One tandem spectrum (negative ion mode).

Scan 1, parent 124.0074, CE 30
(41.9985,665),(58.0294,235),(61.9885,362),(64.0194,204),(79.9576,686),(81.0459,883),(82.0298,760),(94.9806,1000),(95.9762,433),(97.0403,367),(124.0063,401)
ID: Ion formula C2H6NO3S-; adduct and structure open. RT = 9.6 min.
Fragment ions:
41.9985: CNO- (CH6O2S lost)
58.0294: C2H4NO- (H2O2S lost)
94.9806: CH3O3S- (CH3N lost)
124.0063: C2H6NO3S- (precursor)

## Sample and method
Acquired on: Thermo Orbitrap Exploris 120
Run type: pooled QC
This injection: material: Tumor cells; chromatography: HILIC; ACQUITY UPLC BEH Amide (150 x 2.1 mm, 1.7 μm)
Project: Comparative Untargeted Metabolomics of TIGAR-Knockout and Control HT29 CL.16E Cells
